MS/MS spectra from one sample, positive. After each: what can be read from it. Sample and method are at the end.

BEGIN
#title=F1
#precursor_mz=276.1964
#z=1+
163.1126;6% <C11H15O+>
177.1282;11% <C12H17O+ (C5H9NO lost)>
220.1339;16% <C13H18NO2+ (C4H8 lost)>
233.1907;11% <C16H25O+ (HNCO lost)>
234.1861;100% <C15H24NO+ (C2H2O lost)>
276.1969;42% <precursor>
END
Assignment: Composition C17H26NO2+; not identified further. tR 31.7 min.

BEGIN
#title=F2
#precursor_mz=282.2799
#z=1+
95.0856;5% <C7H11+>
97.1012;9% <C7H13+>
100.0758;4% <C5H10NO+>
109.1012;5% <C8H13+>
111.0805;3% <C7H11O+>
111.1170;8% <C8H15+>
114.0914;9% <C6H12NO+>
121.1013;4% <C9H13+>
123.1171;4% <C9H15+>
125.0962;4% <C8H13O+>
125.1325;3% <C9H17+>
128.1071;6% <C7H14NO+>
135.1170;7% <C10H15+>
137.1328;3% <C10H17+>
139.1120;3% <C9H15O+>
142.1228;5% <C8H16NO+>
149.1328;7% <C11H17+>
153.1278;3% <C10H17O+>
156.1386;5% <C9H18NO+>
163.1484;4%
170.1546;3% <C10H20NO+>
177.1642;3%
184.1700;3% <C11H22NO+ (C7H14 lost)>
191.1801;3%
198.1859;3% <C12H24NO+ (C6H12 lost)>
247.2425;22% <C18H31+ (H2O + NH3 lost)>
265.2533;22% <C18H33O+ (NH3 lost)>
282.2798;100% <precursor>
END
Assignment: C18H35NO, seen as [M+H]+: FA 18:1 amide. Belongs to fatty acid amide. tR 31.8 min.

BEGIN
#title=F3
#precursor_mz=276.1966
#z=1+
163.1123;5% <C11H15O+>
177.1279;13% <C12H17O+ (C5H9NO lost)>
220.1340;15% <C13H18NO2+ (C4H8 lost)>
233.1905;10% <C16H25O+ (HNCO lost)>
234.1860;100% <C15H24NO+ (C2H2O lost)>
276.1964;52% <precursor>
END
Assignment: Composition C17H26NO2+; not identified further. tR 31.9 min.

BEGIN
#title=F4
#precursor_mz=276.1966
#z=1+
177.1278;14% <C12H17O+ (C5H9NO lost)>
220.1337;14% <C13H18NO2+ (C4H8 lost)>
233.1904;10% <C16H25O+ (HNCO lost)>
234.1859;100% <C15H24NO+ (C2H2O lost)>
276.1965;41% <precursor>
END
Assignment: Composition C17H26NO2+; not identified further. tR 32.1 min.

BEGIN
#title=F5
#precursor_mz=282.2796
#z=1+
95.0857;5% <C7H11+>
97.0650;3% <C6H9O+>
97.1014;10% <C7H13+>
100.0759;5% <C5H10NO+>
109.1014;6% <C8H13+>
111.0807;3% <C7H11O+>
111.1171;8% <C8H15+>
114.0916;9% <C6H12NO+>
121.1015;5% <C9H13+>
123.1172;4% <C9H15+>
125.0963;3% <C8H13O+>
125.1329;3% <C9H17+>
128.1074;7% <C7H14NO+>
135.1173;8% <C10H15+>
137.1328;3% <C10H17+>
139.1121;3% <C9H15O+>
142.1232;5% <C8H16NO+>
149.1330;6% <C11H17+>
153.1278;3% <C10H17O+>
156.1387;4% <C9H18NO+>
163.1489;4%
170.1546;3% <C10H20NO+>
184.1705;3% <C11H22NO+ (C7H14 lost)>
191.1804;3%
198.1860;3% <C12H24NO+ (C6H12 lost)>
247.2429;24% <C18H31+ (H2O + NH3 lost)>
265.2535;24% <C18H33O+ (NH3 lost)>
282.2800;100% <precursor>
END
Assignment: C18H35NO, seen as [M+H]+: FA 18:1 amide. tR 32.1 min.

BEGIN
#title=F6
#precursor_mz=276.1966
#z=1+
163.1128;4% <C11H15O+>
177.1282;13% <C12H17O+ (C5H9NO lost)>
220.1344;16% <C13H18NO2+ (C4H8 lost)>
233.1913;12% <C16H25O+ (HNCO lost)>
234.1861;100% <C15H24NO+ (C2H2O lost)>
276.1969;42% <precursor>
END
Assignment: Composition C17H26NO2+; not identified further. tR 32.2 min.

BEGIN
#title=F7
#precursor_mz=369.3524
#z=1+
109.1011;11% <C8H13+>
109.1077;4%
123.1171;8% <C9H15+>
135.1180;10% <C10H15+>
147.1174;15% <C11H15+>
154.9403;4%
160.8762;5%
161.1335;9% <C12H17+>
175.1493;8% <C13H19+>
189.1642;6% <C14H21+>
229.1953;5% <C17H25+>
231.2116;4% <C17H27+>
293.6823;5%
327.0791;8%
369.3531;100% <precursor>
END
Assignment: Composition C27H45+; not identified further. tR 32.3 min.

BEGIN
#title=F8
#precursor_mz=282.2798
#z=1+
95.0857;6% <C7H11+>
97.1014;10% <C7H13+>
100.0758;4% <C5H10NO+>
109.1014;5% <C8H13+>
111.0807;3% <C7H11O+>
111.1171;7% <C8H15+>
114.0916;8% <C6H12NO+>
121.1014;4% <C9H13+>
123.1170;3% <C9H15+>
125.0965;3% <C8H13O+>
125.1326;3% <C9H17+>
128.1073;6% <C7H14NO+>
135.1171;7% <C10H15+>
137.1328;2% <C10H17+>
139.1122;3% <C9H15O+>
142.1230;5% <C8H16NO+>
149.1329;6% <C11H17+>
156.1386;3% <C9H18NO+>
163.1485;4%
170.1545;3% <C10H20NO+>
177.1642;3%
184.1704;3% <C11H22NO+ (C7H14 lost)>
191.1800;2%
198.1862;3% <C12H24NO+ (C6H12 lost)>
212.2010;2% <C13H26NO+ (C5H10 lost)>
247.2429;23% <C18H31+ (H2O + NH3 lost)>
265.2535;23% <C18H33O+ (NH3 lost)>
282.2801;100% <precursor>
END
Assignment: Lipid FA 18:1 amide (C18H35NO, [M+H]+), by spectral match. tR 32.3 min.

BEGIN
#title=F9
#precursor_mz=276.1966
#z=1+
177.1280;11% <C12H17O+ (C5H9NO lost)>
220.1337;15% <C13H18NO2+ (C4H8 lost)>
233.1902;12% <C16H25O+ (HNCO lost)>
234.1859;100% <C15H24NO+ (C2H2O lost)>
276.1965;46% <precursor>
END
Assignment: Composition C17H26NO2+; not identified further. tR 32.4 min.

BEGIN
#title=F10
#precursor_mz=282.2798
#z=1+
95.0857;5% <C7H11+>
97.1012;9% <C7H13+>
100.0758;5% <C5H10NO+>
109.1013;5% <C8H13+>
111.0806;4% <C7H11O+>
111.1170;7% <C8H15+>
114.0916;9% <C6H12NO+>
121.1015;4% <C9H13+>
123.1171;3% <C9H15+>
125.0963;3% <C8H13O+>
125.1327;3% <C9H17+>
128.1072;6% <C7H14NO+>
135.1170;6% <C10H15+>
137.1327;2% <C10H17+>
139.1118;4% <C9H15O+>
142.1230;5% <C8H16NO+>
149.1328;6% <C11H17+>
156.1386;3% <C9H18NO+>
163.1484;4%
170.1544;4% <C10H20NO+>
177.1641;3%
184.1702;3% <C11H22NO+ (C7H14 lost)>
191.1806;2%
198.1860;3% <C12H24NO+ (C6H12 lost)>
212.2016;2% <C13H26NO+ (C5H10 lost)>
247.2427;24% <C18H31+ (H2O + NH3 lost)>
265.2533;24% <C18H33O+ (NH3 lost)>
282.2798;100% <precursor>
END
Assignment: C18H35NO, seen as [M+H]+: FA 18:1 amide. Belongs to fatty acid amide. tR 32.5 min.

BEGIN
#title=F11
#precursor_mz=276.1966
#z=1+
163.1123;4% <C11H15O+>
171.1203;4%
177.1275;11% <C12H17O+ (C5H9NO lost)>
220.1337;19% <C13H18NO2+ (C4H8 lost)>
233.1907;12% <C16H25O+ (HNCO lost)>
234.1859;100% <C15H24NO+ (C2H2O lost)>
276.1966;46% <precursor>
END
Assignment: Composition C17H26NO2+; not identified further. tR 32.6 min.

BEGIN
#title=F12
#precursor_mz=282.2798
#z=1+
95.0859;6% <C7H11+>
97.0652;3% <C6H9O+>
97.1015;10% <C7H13+>
100.0760;5% <C5H10NO+>
109.1015;5% <C8H13+>
111.0808;3% <C7H11O+>
111.1171;8% <C8H15+>
114.0917;9% <C6H12NO+>
121.1015;5% <C9H13+>
123.1173;3% <C9H15+>
125.0965;4% <C8H13O+>
125.1330;2% <C9H17+>
128.1075;7% <C7H14NO+>
135.1173;7% <C10H15+>
139.1122;3% <C9H15O+>
142.1232;5% <C8H16NO+>
149.1330;6% <C11H17+>
156.1389;3% <C9H18NO+>
163.1489;5%
170.1549;3% <C10H20NO+>
177.1646;4%
184.1707;2% <C11H22NO+ (C7H14 lost)>
191.1803;2%
198.1862;3% <C12H24NO+ (C6H12 lost)>
212.2025;3%
247.2430;23% <C18H31+ (H2O + NH3 lost)>
265.2536;23% <C18H33O+ (NH3 lost)>
282.2802;100% <precursor>
END
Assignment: [M+H]+ of FA 18:1 amide, C18H35NO; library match, given at the level the spectrum supports. The chain is known only by its carbons and double bonds. tR 32.7 min.

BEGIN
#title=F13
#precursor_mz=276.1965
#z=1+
163.1125;5% <C11H15O+>
177.1277;13% <C12H17O+ (C5H9NO lost)>
220.1340;15% <C13H18NO2+ (C4H8 lost)>
233.1901;13% <C16H25O+ (HNCO lost)>
234.1858;100% <C15H24NO+ (C2H2O lost)>
276.1966;47% <precursor>
END
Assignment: Composition C17H26NO2+; not identified further. tR 32.8 min.

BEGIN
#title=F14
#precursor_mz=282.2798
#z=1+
95.0857;5% <C7H11+>
97.0649;3% <C6H9O+>
97.1013;12% <C7H13+>
100.0759;6% <C5H10NO+>
109.1014;5% <C8H13+>
111.0805;3% <C7H11O+>
111.1171;8% <C8H15+>
114.0915;8% <C6H12NO+>
121.1013;4% <C9H13+>
123.1171;3% <C9H15+>
125.0963;4% <C8H13O+>
125.1326;3% <C9H17+>
128.1073;7% <C7H14NO+>
135.1172;7% <C10H15+>
139.1120;4% <C9H15O+>
142.1228;5% <C8H16NO+>
149.1329;6% <C11H17+>
153.1275;3% <C10H17O+>
156.1386;4% <C9H18NO+>
163.1486;5%
177.1644;3%
184.1699;3% <C11H22NO+ (C7H14 lost)>
191.1801;3%
198.1859;3% <C12H24NO+ (C6H12 lost)>
212.2018;3% <C13H26NO+ (C5H10 lost)>
247.2426;25% <C18H31+ (H2O + NH3 lost)>
265.2532;21% <C18H33O+ (NH3 lost)>
282.2798;100% <precursor>
END
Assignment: Lipid FA 18:1 amide (C18H35NO, [M+H]+), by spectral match. The chain is known only by its carbons and double bonds. tR 32.9 min.

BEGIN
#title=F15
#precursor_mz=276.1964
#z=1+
171.1199;5%
177.1280;14% <C12H17O+ (C5H9NO lost)>
220.1339;13% <C13H18NO2+ (C4H8 lost)>
233.1910;9% <C16H25O+ (HNCO lost)>
234.1860;100% <C15H24NO+ (C2H2O lost)>
276.1967;42% <precursor>
END
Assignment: Composition C17H26NO2+; not identified further. tR 33.0 min.

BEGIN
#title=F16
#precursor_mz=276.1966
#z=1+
163.1127;4% <C11H15O+>
171.1216;4%
177.1281;13% <C12H17O+ (C5H9NO lost)>
220.1341;15% <C13H18NO2+ (C4H8 lost)>
233.1912;11% <C16H25O+ (HNCO lost)>
234.1862;100% <C15H24NO+ (C2H2O lost)>
276.1969;49% <precursor>
END
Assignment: Composition C17H26NO2+; not identified further. tR 33.1 min.

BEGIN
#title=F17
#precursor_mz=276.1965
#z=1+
163.1122;4% <C11H15O+>
177.1279;13% <C12H17O+ (C5H9NO lost)>
220.1338;17% <C13H18NO2+ (C4H8 lost)>
233.1904;10% <C16H25O+ (HNCO lost)>
234.1860;100% <C15H24NO+ (C2H2O lost)>
276.1969;43% <precursor>
END
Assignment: Composition C17H26NO2+; not identified further. tR 33.3 min.

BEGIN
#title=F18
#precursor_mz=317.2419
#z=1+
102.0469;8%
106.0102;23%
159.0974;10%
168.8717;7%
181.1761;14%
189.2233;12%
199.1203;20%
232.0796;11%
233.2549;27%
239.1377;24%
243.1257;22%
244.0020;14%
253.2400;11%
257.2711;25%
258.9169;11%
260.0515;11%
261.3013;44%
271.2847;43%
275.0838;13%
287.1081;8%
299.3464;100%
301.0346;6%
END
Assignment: No annotation. tR 33.4 min.

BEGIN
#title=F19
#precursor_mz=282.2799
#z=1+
95.0857;6% <C7H11+>
97.1013;10% <C7H13+>
100.0759;5% <C5H10NO+>
109.1012;5% <C8H13+>
111.0807;3% <C7H11O+>
111.1171;8% <C8H15+>
114.0915;9% <C6H12NO+>
121.1013;4% <C9H13+>
123.1171;4% <C9H15+>
125.0963;3% <C8H13O+>
125.1327;3% <C9H17+>
128.1072;7% <C7H14NO+>
135.1171;8% <C10H15+>
139.1120;3% <C9H15O+>
142.1231;5% <C8H16NO+>
149.1329;6% <C11H17+>
153.1279;3% <C10H17O+>
156.1385;4% <C9H18NO+>
163.1487;5%
170.1544;4% <C10H20NO+>
177.1643;3%
184.1699;3% <C11H22NO+ (C7H14 lost)>
198.1859;3% <C12H24NO+ (C6H12 lost)>
212.2013;3% <C13H26NO+ (C5H10 lost)>
226.2168;3% <C14H28NO+ (C4H8 lost)>
247.2427;25% <C18H31+ (H2O + NH3 lost)>
265.2533;23% <C18H33O+ (NH3 lost)>
282.2798;100% <precursor>
END
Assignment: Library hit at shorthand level: FA 18:1 amide | C18H35NO | [M+H]+. Class: fatty acid amide. tR 33.4 min.

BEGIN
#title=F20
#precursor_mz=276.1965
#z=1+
163.1121;5% <C11H15O+>
177.1281;13% <C12H17O+ (C5H9NO lost)>
220.1336;15% <C13H18NO2+ (C4H8 lost)>
233.1904;12% <C16H25O+ (HNCO lost)>
234.1859;100% <C15H24NO+ (C2H2O lost)>
276.1966;49% <precursor>
END
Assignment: Composition C17H26NO2+; not identified further. tR 33.5 min.

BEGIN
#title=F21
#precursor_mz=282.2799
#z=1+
95.0857;5% <C7H11+>
97.0648;2% <C6H9O+>
97.1013;10% <C7H13+>
100.0759;5% <C5H10NO+>
109.1014;5% <C8H13+>
111.0805;3% <C7H11O+>
111.1170;8% <C8H15+>
114.0915;8% <C6H12NO+>
121.1013;4% <C9H13+>
123.1172;4% <C9H15+>
125.0965;3% <C8H13O+>
125.1330;2% <C9H17+>
128.1072;6% <C7H14NO+>
135.1170;6% <C10H15+>
139.1123;3% <C9H15O+>
142.1229;4% <C8H16NO+>
149.1328;5% <C11H17+>
153.1279;3% <C10H17O+>
156.1387;3% <C9H18NO+>
163.1484;4%
170.1545;3% <C10H20NO+>
177.1641;3%
184.1704;3% <C11H22NO+ (C7H14 lost)>
198.1865;2% <C12H24NO+ (C6H12 lost)>
226.2175;2% <C14H28NO+ (C4H8 lost)>
247.2426;21% <C18H31+ (H2O + NH3 lost)>
265.2532;22% <C18H33O+ (NH3 lost)>
282.2798;100% <precursor>
END
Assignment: C18H35NO, seen as [M+H]+: FA 18:1 amide. tR 33.6 min.

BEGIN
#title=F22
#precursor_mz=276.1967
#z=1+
163.1122;5% <C11H15O+>
177.1281;11% <C12H17O+ (C5H9NO lost)>
220.1337;14% <C13H18NO2+ (C4H8 lost)>
233.1901;10% <C16H25O+ (HNCO lost)>
234.1858;100% <C15H24NO+ (C2H2O lost)>
276.1964;43% <precursor>
END
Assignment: Composition C17H26NO2+; not identified further. tR 33.7 min.

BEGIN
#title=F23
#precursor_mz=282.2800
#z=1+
95.0857;5% <C7H11+>
97.0648;3% <C6H9O+>
97.1013;9% <C7H13+>
100.0759;4% <C5H10NO+>
109.1015;5% <C8H13+>
111.0807;3% <C7H11O+>
111.1171;7% <C8H15+>
114.0916;9% <C6H12NO+>
121.1015;4% <C9H13+>
123.1172;3% <C9H15+>
125.0964;3% <C8H13O+>
128.1074;7% <C7H14NO+>
135.1172;7% <C10H15+>
139.1121;3% <C9H15O+>
142.1231;5% <C8H16NO+>
149.1328;5% <C11H17+>
156.1389;4% <C9H18NO+>
163.1486;4%
170.1548;3% <C10H20NO+>
177.1645;3%
184.1707;3% <C11H22NO+ (C7H14 lost)>
191.1805;3%
198.1860;3% <C12H24NO+ (C6H12 lost)>
212.2017;3% <C13H26NO+ (C5H10 lost)>
226.2175;3% <C14H28NO+ (C4H8 lost)>
247.2428;24% <C18H31+ (H2O + NH3 lost)>
265.2534;21% <C18H33O+ (NH3 lost)>
282.2800;100% <precursor>
END
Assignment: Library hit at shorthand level: FA 18:1 amide | C18H35NO | [M+H]+. Class: fatty acid amide. tR 33.8 min.

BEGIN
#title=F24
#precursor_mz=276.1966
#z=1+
163.1124;5% <C11H15O+>
177.1283;11% <C12H17O+ (C5H9NO lost)>
220.1339;13% <C13H18NO2+ (C4H8 lost)>
233.1909;12% <C16H25O+ (HNCO lost)>
234.1862;100% <C15H24NO+ (C2H2O lost)>
276.1970;46% <precursor>
END
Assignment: Composition C17H26NO2+; not identified further. tR 33.8 min.

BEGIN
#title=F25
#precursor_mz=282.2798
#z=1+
95.0856;7% <C7H11+>
97.0647;2% <C6H9O+>
97.1014;10% <C7H13+>
100.0759;5% <C5H10NO+>
109.1014;6% <C8H13+>
111.0808;3% <C7H11O+>
111.1171;7% <C8H15+>
114.0916;8% <C6H12NO+>
121.1014;4% <C9H13+>
123.1171;3% <C9H15+>
125.0964;3% <C8H13O+>
125.1329;3% <C9H17+>
128.1074;6% <C7H14NO+>
135.1172;6% <C10H15+>
137.1330;3% <C10H17+>
139.1121;3% <C9H15O+>
142.1230;4% <C8H16NO+>
149.1329;5% <C11H17+>
156.1387;4% <C9H18NO+>
163.1487;5%
170.1546;3% <C10H20NO+>
177.1644;4%
184.1704;3% <C11H22NO+ (C7H14 lost)>
191.1801;3%
212.2011;3% <C13H26NO+ (C5H10 lost)>
247.2429;22% <C18H31+ (H2O + NH3 lost)>
265.2536;22% <C18H33O+ (NH3 lost)>
282.2800;100% <precursor>
END
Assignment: C18H35NO, seen as [M+H]+: FA 18:1 amide. Double-bond position and branching are not determined. (fatty acid amide). tR 33.9 min.

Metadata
Organism: Homo sapiens
MS platform: LTQ Orbitrap Velos
Strain: HEK293T-ACE2
Material: cells
Treatment: mock infection
Project: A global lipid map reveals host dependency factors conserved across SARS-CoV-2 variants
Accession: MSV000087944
